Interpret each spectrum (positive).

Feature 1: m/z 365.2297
x=50.9970 height=13
x=56.9432 height=14
x=62.9819 height=20
x=64.9400 height=13
x=66.9292 height=14
x=118.0861 height=14
x=185.0424 height=27 id=C6H10NaO5+
x=203.0522 height=84
x=221.1149 height=66 id=C11H18NaO3+
x=235.1312 height=20 id=C12H20NaO3+
x=272.0934 height=16
x=277.1415 height=100 id=C14H22NaO4+ (loss of C5H12O)
x=286.9429 height=15
Composition C19H34NaO5+; not identified further. This ion alone may not settle the call. Confidence 0.94. Elutes at 7.4 min.

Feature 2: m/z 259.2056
x=105.0699 height=23 id=C8H9+
x=117.0699 height=17 id=C9H9+
x=133.1012 height=18 id=C10H13+
x=143.0854 height=16 id=C11H11+
x=145.1012 height=19 id=C11H13+
x=147.1168 height=25 id=C11H15+
x=159.1170 height=19 id=C12H15+
x=161.1325 height=27 id=C12H17+ (loss of C6H10O)
x=171.1169 height=15 id=C13H15+ (loss of C5H12O)
x=173.1325 height=20 id=C13H17+ (loss of C5H10O)
x=185.1324 height=19 id=C14H17+ (loss of C4H10O)
x=189.1274 height=71 id=C13H17O+ (loss of C5H10)
x=241.1949 height=28 id=C18H25+ (loss of H2O)
x=259.2055 height=100 id=precursor
Composition C18H27O+; not identified further. Confidence 1.00. Elutes at 7.2 min.

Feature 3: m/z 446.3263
x=50.0360 height=2
x=69.0701 height=2
x=119.0490 height=3
x=121.1008 height=3
x=123.0442 height=4 id=C7H7O2+
x=136.0757 height=100 id=C8H10NO+
x=165.0548 height=64 id=C9H9O3+
x=165.8687 height=2
x=182.0812 height=88 id=C9H12NO3+
x=183.0846 height=3
x=319.0074 height=2
Composition C27H44NO4+; not identified further. Confidence 1.00. Elutes at 8.1 min.

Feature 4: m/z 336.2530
x=81.0699 height=9 id=C6H9+
x=93.0699 height=9 id=C7H9+
x=100.1121 height=14 id=C6H14N+
x=154.1226 height=11 id=C9H16NO+
x=163.1118 height=13 id=C11H15O+
x=177.1273 height=16 id=C12H17O+
x=259.2054 height=13 id=C18H27O+ (loss of C2H7NO2)
x=276.2321 height=19 id=C18H30NO+ (loss of C2H4O2)
x=277.2156 height=24 id=C18H29O2+ (loss of C2H5NO)
x=294.2427 height=100 id=C18H32NO2+ (loss of C2H2O)
x=295.2478 height=9
x=308.2582 height=11 id=C19H34NO2+ (loss of CO)
x=318.2428 height=20 id=C20H32NO2+ (loss of H2O)
x=336.2530 height=52 id=precursor
Composition C20H34NO3+; not identified further. Confidence 0.99. Elutes at 7.1 min.

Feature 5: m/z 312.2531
x=60.0447 height=36 id=C2H6NO+
x=69.0701 height=14 id=C5H9+
x=81.0699 height=9 id=C6H9+
x=83.0855 height=9 id=C6H11+
x=90.0552 height=10 id=C3H8NO2+
x=95.0857 height=13 id=C7H11+
x=109.1013 height=9 id=C8H13+
x=114.1277 height=10 id=C7H16N+
x=217.1954 height=9 id=C16H25+ (loss of C2H9NO3)
x=235.2054 height=10 id=C16H27O+ (loss of C2H7NO2)
x=252.2322 height=32 id=C16H30NO+ (loss of C2H4O2)
x=270.2429 height=100 id=C16H32NO2+ (loss of C2H2O)
x=294.2424 height=9 id=C18H32NO2+ (loss of H2O)
x=312.2513 height=36 id=precursor
Composition C18H34NO3+; not identified further. Confidence 0.99. Elutes at 7.3 min.

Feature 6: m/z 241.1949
x=57.0703 height=4 id=C4H9+
x=69.0699 height=4 id=C5H9+
x=117.0698 height=9 id=C9H9+
x=129.0700 height=9 id=C10H9+
x=131.0856 height=9 id=C10H11+
x=143.0856 height=9 id=C11H11+ (loss of C7H14)
x=147.1170 height=6 id=C11H15+ (loss of C7H10)
x=157.1013 height=5 id=C12H13+ (loss of C6H12)
x=161.1328 height=4 id=C12H17+ (loss of C6H8)
x=171.1168 height=15 id=C13H15+ (loss of C5H10)
x=173.1326 height=33 id=C13H17+ (loss of C5H8)
x=185.1325 height=30 id=C14H17+ (loss of C4H8)
x=199.1481 height=25 id=C15H19+ (loss of C3H6)
x=241.1950 height=100 id=precursor
Composition C18H25+; not identified further. Confidence 0.99. May be an in-source fragment of scan 2. Elutes at 7.2 min.

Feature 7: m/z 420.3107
x=57.0702 height=6 id=C4H9+
x=71.0857 height=4 id=C5H11+
x=85.1012 height=2 id=C6H13+
x=95.0852 height=2 id=C7H11+
x=109.1015 height=2 id=C8H13+
x=119.0492 height=4 id=C8H7O+
x=123.0442 height=2 id=C7H7O2+
x=136.0758 height=100 id=C8H10NO+
x=137.0789 height=2
x=147.0440 height=4 id=C9H7O2+
x=165.0547 height=65 id=C9H9O3+
x=171.1376 height=9
x=182.0813 height=77 id=C9H12NO3+
x=355.2169 height=1
[M+H]+, C25H41NO4, CCCCCCCCCCCCCCCC(=O)NC(Cc1ccc(O)cc1)C(=O)O, Tyr-C16:0 [level 2] Chain isomers are possible. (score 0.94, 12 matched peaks). Elutes at 8.0 min.

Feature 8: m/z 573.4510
x=67.0544 height=77 id=C5H7+
x=69.0700 height=59 id=C5H9+
x=71.0856 height=45 id=C5H11+
x=81.0699 height=100 id=C6H9+
x=83.0856 height=54 id=C6H11+
x=93.0699 height=53 id=C7H9+
x=95.0855 height=87 id=C7H11+
x=97.1012 height=64 id=C7H13+
x=107.0855 height=54 id=C8H11+
x=109.1013 height=54 id=C8H13+
x=121.1012 height=58 id=C9H13+
x=125.0961 height=73 id=C8H13O+
x=147.1168 height=53 id=C11H15+
x=387.3257 height=78 id=C26H43O2+
Ion C36H61O5+; neutral C36H60O5, RDBE 7; structure open. Elutes at 7.1 min.

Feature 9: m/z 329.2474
x=81.0698 height=16 id=C6H9+
x=93.0697 height=21 id=C7H9+
x=107.0855 height=15 id=C8H11+
x=119.0857 height=18 id=C9H11+
x=121.1011 height=22 id=C9H13+
x=133.1012 height=20 id=C10H13+
x=135.1163 height=20 id=C10H15+
x=147.1168 height=20 id=C11H15+
x=161.1326 height=25 id=C12H17+
x=173.1325 height=16 id=C13H17+
x=175.1477 height=20 id=C13H19+
x=215.1791 height=18 id=C16H23+
x=269.2262 height=15 id=C20H29+ (loss of C2H4O2)
x=329.2471 height=100 id=precursor
Composition C22H33O2+; not identified further. Confidence 1.00. Elutes at 8.3 min.

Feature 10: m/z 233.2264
x=67.0544 height=20 id=C5H7+
x=81.0699 height=30 id=C6H9+
x=93.0698 height=11 id=C7H9+
x=95.0856 height=35 id=C7H11+
x=107.0854 height=13 id=C8H11+
x=109.1012 height=10 id=C8H13+
x=121.1014 height=100 id=C9H13+
x=133.0746 height=5
x=135.1169 height=60 id=C10H15+ (loss of C7H14)
x=137.1321 height=7 id=C10H17+ (loss of C7H12)
x=149.1328 height=13 id=C11H17+ (loss of C6H12)
x=151.1486 height=8 id=C11H19+ (loss of C6H10)
x=163.1481 height=7 id=C12H19+ (loss of C5H10)
x=233.2263 height=76 id=precursor
Composition C17H29+; not identified further. Confidence 1.00. Elutes at 7.6 min.

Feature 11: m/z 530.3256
x=62.0603 height=85 id=C2H8NO+
x=67.0544 height=31 id=C5H7+
x=79.0543 height=21 id=C6H7+
x=81.0699 height=47 id=C6H9+
x=89.0597 height=75
x=93.0699 height=30 id=C7H9+
x=95.0855 height=30 id=C7H11+
x=105.0699 height=29 id=C8H9+
x=119.0856 height=27 id=C9H11+
x=121.1013 height=26 id=C9H13+
x=133.0860 height=48
x=133.1013 height=22 id=C10H13+
x=358.3099 height=22 id=C24H40NO+
x=389.3047 height=100 id=C25H41O3+
lysophosphatidylethanolamine; LPE 22:4; C27H48NO7P; [M+H]+. Double-bond position and branching are not determined. Elutes at 7.2 min.

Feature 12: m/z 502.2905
x=95.0854 height=1
x=120.9662 height=16
x=145.9975 height=4 id=C2H6NNaO3P+
x=164.0081 height=3 id=C2H8NNaO4P+
x=176.9921 height=4 id=C3H7NaO5P+
x=195.0027 height=14 id=C3H9NaO6P+
x=339.2889 height=35 id=C21H39O3+
x=361.2710 height=2 id=C21H38NaO3+
x=379.2805 height=7 id=C21H40NaO4+
x=391.1440 height=1
x=441.2371 height=22 id=C21H39NaO6P+ (loss of C2H7NO)
x=459.2478 height=100 id=C21H41NaO7P+ (loss of C2H5N)
x=460.2501 height=8
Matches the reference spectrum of LPE 18:1: C23H46NO7P, ion [M+Na]+. Double-bond position and branching are not determined. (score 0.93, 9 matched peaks). Elutes at 7.1 min.

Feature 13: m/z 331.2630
x=67.0546 height=18 id=C5H7+
x=81.0697 height=21 id=C6H9+
x=91.0544 height=35 id=C7H7+
x=95.0856 height=20 id=C7H11+
x=98.1062 height=14
x=105.0703 height=35 id=C8H9+
x=113.9458 height=15
x=131.0860 height=27 id=C10H11+
x=133.1014 height=22 id=C10H13+
x=175.1488 height=14 id=C13H19+
x=203.1788 height=18 id=C15H23+
x=279.8755 height=13
x=331.2632 height=100 id=precursor
Composition C22H35O2+; not identified further. Confidence 1.00. Elutes at 7.6 min.

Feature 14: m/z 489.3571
x=67.0544 height=59 id=C5H7+
x=69.0701 height=51 id=C5H9+
x=81.0699 height=87 id=C6H9+
x=93.0699 height=43 id=C7H9+
x=95.0855 height=58 id=C7H11+
x=97.1013 height=47 id=C7H13+
x=107.0855 height=43 id=C8H11+
x=109.1011 height=49 id=C8H13+
x=125.0962 height=50 id=C8H13O+
x=131.0857 height=43 id=C10H11+
x=151.1119 height=77 id=C10H15O+
x=453.3348 height=59 id=C30H45O3+ (loss of 2 H2O)
x=471.3461 height=100 id=C30H47O4+ (loss of H2O)
x=489.3584 height=68 id=precursor
Composition C30H49O5+; not identified further. Confidence 0.99. Elutes at 7.1 min.

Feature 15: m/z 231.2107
x=81.0699 height=14 id=C6H9+
x=91.0541 height=11 id=C7H7+
x=93.0699 height=19 id=C7H9+
x=95.0856 height=13 id=C7H11+
x=109.1012 height=11 id=C8H13+
x=119.0856 height=15 id=C9H11+
x=121.1012 height=15 id=C9H13+
x=133.1013 height=23 id=C10H13+ (loss of C7H14)
x=135.1168 height=15 id=C10H15+ (loss of C7H12)
x=147.1167 height=27 id=C11H15+ (loss of C6H12)
x=149.1325 height=22 id=C11H17+ (loss of C6H10)
x=161.1325 height=27 id=C12H17+ (loss of C5H10)
x=175.1480 height=17 id=C13H19+ (loss of C4H8)
x=231.2106 height=100 id=precursor
Formula only (level 4): ion C17H27+; adduct uncertain. Elutes at 7.3 min.

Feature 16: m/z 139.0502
x=70.0654 height=2
x=74.0964 height=9
x=93.0447 height=4
x=95.0603 height=3
x=96.0808 height=3
x=97.0760 height=10
x=98.0964 height=6
x=99.0917 height=2
x=111.0917 height=7
x=116.9718 height=4
x=121.0396 height=100 id=C6H5N2O+ (loss of H2O)
x=122.0431 height=4
x=122.0964 height=2
x=139.0501 height=36 id=precursor
Likely formula C6H6N2O2 ([M+H]+, ion C6H7N2O2+). Confidence 0.96. Elutes at 11.9 min.
Structure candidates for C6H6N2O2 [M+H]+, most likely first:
- Urocanic acid, O=C(O)C=Cc1cnc[nH]1, p=34%
- 2-aminonicotinic acid, Nc1ncccc1C(=O)O, p=5%
- other, p=61%

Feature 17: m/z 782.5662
x=71.0732 height=3
x=83.0855 height=3
x=86.0965 height=28 id=C5H12N+
x=95.0853 height=6 id=C7H11+
x=146.9819 height=100 id=C2H5NaO4P+
x=184.0724 height=3
x=249.9705 height=2
x=253.7458 height=2
x=577.5170 height=10
x=599.5008 height=16 id=C37H68NaO4+
x=680.6766 height=3
Lipid PC 34:1 (C42H82NO8P, [M+Na]+); chains and positions are not fixed. Confidence 0.91. Elutes at 8.2 min.

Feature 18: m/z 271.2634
x=55.0547 height=10 id=C4H7+
x=57.0702 height=79 id=C4H9+
x=67.0545 height=10 id=C5H7+
x=69.0699 height=35 id=C5H9+
x=71.0856 height=45 id=C5H11+
x=83.0855 height=19 id=C6H11+
x=85.1013 height=19 id=C6H13+
x=95.0853 height=9 id=C7H11+
x=97.1011 height=14 id=C7H13+
x=103.0751 height=75 id=C5H11O2+
x=117.0912 height=15 id=C6H13O2+
x=149.1329 height=7 id=C11H17+
x=163.1482 height=10
x=271.2624 height=100 id=precursor
Likely formula C17H34O2 ([M+H]+, ion C17H35O2+). Confidence 0.95. Elutes at 14.6 min.
Structure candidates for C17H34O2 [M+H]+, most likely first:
- Methyl hexadecanoate, CCCCCCCCCCCCCCCC(=O)OC, p=27%
- other, p=73%

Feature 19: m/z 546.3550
x=60.0811 height=4
x=86.0965 height=13 id=C5H12N+
x=104.1070 height=76 id=C5H14NO+
x=105.1104 height=2
x=124.9999 height=3
x=184.0734 height=100 id=C5H15NO4P+
x=185.0769 height=2
x=258.1093 height=2
x=528.3458 height=3
lysophosphatidylcholine; LPC 20:3; C28H52NO7P; [M+H]+. Elutes at 7.0 min.

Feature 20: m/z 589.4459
x=67.0544 height=64 id=C5H7+
x=71.0856 height=63 id=C5H11+
x=81.0699 height=84 id=C6H9+
x=83.0856 height=50 id=C6H11+
x=93.0699 height=66 id=C7H9+
x=95.0855 height=79 id=C7H11+
x=97.1012 height=68 id=C7H13+
x=99.0804 height=59 id=C6H11O+
x=107.0855 height=54 id=C8H11+
x=109.1013 height=77 id=C8H13+
x=125.0961 height=81 id=C8H13O+
x=135.1167 height=50 id=C10H15+
x=151.1114 height=65 id=C10H15O+
x=277.2159 height=100 id=C18H29O2+
Composition C36H61O6+; not identified further. Confidence 0.99. Elutes at 7.1 min.

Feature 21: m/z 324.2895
x=62.0603 height=100 id=C2H8NO+
x=67.0542 height=2
x=79.9310 height=2
x=81.0697 height=11 id=C6H9+
x=83.0852 height=2
x=95.0853 height=4
x=97.1010 height=2
x=109.1010 height=8 id=C8H13+
x=121.1010 height=3
x=125.9609 height=2
x=231.9002 height=2
x=259.8955 height=3
x=302.0644 height=2
x=306.2778 height=3
Lipid NAE 18:2 (C20H37NO2, [M+H]+); chains and positions are not fixed. Confidence 0.96. Elutes at 7.8 min.

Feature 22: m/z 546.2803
x=120.9662 height=39
x=161.9927 height=4
x=176.9925 height=11 id=C3H7NaO5P+
x=184.0730 height=3
x=189.9873 height=4 id=C3H6NNaO5P+
x=195.0036 height=17 id=C3H9NaO6P+
x=207.9985 height=43 id=C3H8NNaO6P+
x=282.0341 height=3
x=339.2890 height=75 id=C21H39O3+
x=340.2937 height=4
x=379.2815 height=10 id=C21H40NaO4+
x=441.2377 height=32 id=C21H39NaO6P+
x=459.2478 height=100 id=C21H41NaO7P+ (loss of C3H5NO2)
x=460.2498 height=10
Lipid LPS 18:1 (C24H46NO9P, [M+Na]+); chains and positions are not fixed. Confidence 0.97. Elutes at 7.5 min.

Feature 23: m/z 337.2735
x=55.0545 height=27 id=C4H7+
x=57.0338 height=38 id=C3H5O+
x=67.0544 height=71 id=C5H7+
x=69.0700 height=59 id=C5H9+
x=81.0699 height=100 id=C6H9+
x=83.0855 height=47 id=C6H11+
x=95.0855 height=92 id=C7H11+
x=97.1012 height=35 id=C7H13+
x=107.0852 height=19 id=C8H11+
x=109.1013 height=67 id=C8H13+
x=121.1012 height=18 id=C9H13+
x=123.1167 height=33 id=C9H15+
x=263.2375 height=19 id=C18H31O+ (loss of C3H6O2)
x=337.2734 height=69 id=precursor
Lipid MG 18:2 (C21H38O4, [M+H-H2O]+); chains and positions are not fixed. Confidence 0.91. Elutes at 8.1 min.

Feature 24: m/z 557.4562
x=67.0544 height=17 id=C5H7+
x=69.0700 height=15 id=C5H9+
x=81.0699 height=28 id=C6H9+
x=83.0855 height=12 id=C6H11+
x=95.0855 height=28 id=C7H11+
x=105.0699 height=12 id=C8H9+
x=109.1012 height=17 id=C8H13+
x=119.0856 height=21 id=C9H11+
x=123.1169 height=12 id=C9H15+
x=145.1012 height=11 id=C11H13+
x=161.1325 height=17 id=C12H17+
x=175.1482 height=13 id=C13H19+
x=187.1481 height=11 id=C14H19+
x=557.4562 height=100 id=precursor
Composition C36H61O4+; not identified further. Likely class: Fatty Acyls. Confidence 1.00. Elutes at 7.0 min.

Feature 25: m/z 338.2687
x=69.0703 height=18 id=C5H9+
x=81.0699 height=30 id=C6H9+
x=93.0701 height=10 id=C7H9+
x=95.0855 height=10 id=C7H11+
x=109.1013 height=13 id=C8H13+
x=119.0859 height=8 id=C9H11+
x=121.1013 height=25 id=C9H13+
x=139.1118 height=35 id=C9H15O+
x=261.2214 height=19 id=C18H29O+ (loss of C2H7NO2)
x=278.2478 height=23 id=C18H32NO+ (loss of C2H4O2)
x=296.2581 height=100 id=C18H34NO2+ (loss of C2H2O)
x=310.2738 height=43 id=C19H36NO2+ (loss of CO)
x=321.2594 height=11
x=338.2706 height=52 id=precursor
Composition C20H36NO3+; not identified further. Confidence 0.99. Elutes at 7.4 min.

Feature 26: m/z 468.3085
x=62.0602 height=18 id=C2H8NO+
x=69.0698 height=7 id=C5H9+
x=71.0859 height=4
x=81.0699 height=5 id=C6H9+
x=89.0594 height=7 id=C4H9O2+
x=108.9660 height=5
x=147.8297 height=6
x=246.7701 height=5
x=254.2093 height=5
x=296.2936 height=5
x=327.2885 height=100 id=C20H39O3+
x=400.7068 height=6
x=401.1597 height=26
[M+H]+ of LPE 17:0, C22H46NO7P (rule-based lipid annotation). Elutes at 7.3 min.

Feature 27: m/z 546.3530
x=70.9542 height=2
x=86.0964 height=20 id=C5H12N+
x=89.0598 height=5
x=104.1069 height=100 id=C5H14NO+
x=146.9815 height=30 id=C2H5NaO4P+
x=165.0919 height=3
x=341.3046 height=14 id=C21H41O3+
x=487.2805 height=71 id=C23H45NaO7P+ (loss of C3H9N)
x=488.2856 height=3
x=538.9495 height=2
Lipid LPC 18:0 (C26H54NO7P, [M+Na]+), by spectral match. The spectrum gives chain length, not branching or attachment site. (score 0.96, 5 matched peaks). Elutes at 7.9 min.

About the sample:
Study organism: Mammalia
MS platform: Q Exactive
Preparation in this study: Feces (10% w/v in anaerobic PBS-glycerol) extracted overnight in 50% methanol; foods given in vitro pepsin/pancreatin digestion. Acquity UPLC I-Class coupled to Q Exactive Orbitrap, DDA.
Sample: material: in vitro digested food; extract: 50% methanol; method: LC-MS/MS, Q Exactive, DDA
Data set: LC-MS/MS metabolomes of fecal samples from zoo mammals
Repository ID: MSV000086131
